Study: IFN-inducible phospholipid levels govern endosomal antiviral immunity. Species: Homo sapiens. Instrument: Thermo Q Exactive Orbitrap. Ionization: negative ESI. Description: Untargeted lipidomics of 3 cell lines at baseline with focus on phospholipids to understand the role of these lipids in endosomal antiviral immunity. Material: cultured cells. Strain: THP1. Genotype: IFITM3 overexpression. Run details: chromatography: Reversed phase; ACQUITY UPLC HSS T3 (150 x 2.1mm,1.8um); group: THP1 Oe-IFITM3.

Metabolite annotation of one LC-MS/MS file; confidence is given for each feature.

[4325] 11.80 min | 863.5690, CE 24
dominant (> 50 %) | 863.568 [precursor]
intermediate (10–50 %) | 152.995 [C3H6O5P-], 241.012 [C6H10O8P-], 281.249 [C18H33O2-], 283.265 [C18H35O2-], 419.258 [C21H40O6P-], 581.312 [C27H50O11P-]
minor (≤ 10 %) | 78.958, 95.956, 223.002 [C6H8O7P-], 282.254, 284.267, 297.039 [C9H14O9P-], 582.316
-> phosphatidylinositol; PI 18:0_18:1; C45H85O13P; [M-H]-. Chain lengths come from the fragments; sn-positions and double-bond positions are open.

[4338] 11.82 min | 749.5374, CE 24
dominant (> 50 %) | 255.233 [C16H31O2-], 283.265 [C18H35O2-]
intermediate (10–50 %) | 61.987, 92.072, 92.076, 152.995, 253.218 [C16H29O2-], 256.237, 284.270, 749.532 [precursor]
minor (≤ 10 %) | 442.174, 459.178, 601.922, 743.492
-> Lipid: PG 16:0_18:0 (C40H79O10P, [M-H]-). Branching and the place of the chain on the backbone are not determined.

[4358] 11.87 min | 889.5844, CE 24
dominant (> 50 %) | 889.583 [precursor]
intermediate (10–50 %) | 152.995, 223.001 [C6H8O7P-], 241.012 [C6H10O8P-], 283.265 [C18H35O2-], 305.249 [C20H33O2-], 307.265 [C20H35O2-], 419.258 [C21H40O6P-], 581.310 [C27H50O11P-], 887.568
minor (≤ 10 %) | 284.270, 297.039 [C9H14O9P-], 308.267, 582.314
-> Fragments are those of a phosphatidylinositol. Mass fits PI 18:0_20:2, C47H87O13P, as [M-H]-.

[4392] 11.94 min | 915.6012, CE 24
dominant (> 50 %) | 915.602 [precursor]
intermediate (10–50 %) | 92.074, 241.012 [C6H10O8P-], 283.264 [C18H35O2-], 311.295 [C20H39O2-], 333.281 [C22H37O2-], 419.259 [C21H40O6P-], 581.305
minor (≤ 10 %) | 92.079, 488.477, 532.293, 541.710, 810.828, 898.388
-> Level 3: PI 18:0_22:3 | C49H89O13P | [M-H]-.

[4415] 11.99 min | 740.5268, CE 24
dominant (> 50 %) | 61.987, 321.244 [C20H33O3-]
intermediate (10–50 %) | 92.075, 227.202 [C14H27O2-], 293.213 [C18H29O3-], 322.247, 436.285 [C21H43NO6P-], 740.525 [precursor]
minor (≤ 10 %) | 115.039, 129.056 [C6H9O3-], 228.205, 253.218 [C16H29O2-], 275.202 [C18H27O2-], 454.692
-> Composition C41H75NO8P-; not identified further. Class: Glycerophospholipids. Estimated probability 0.94.
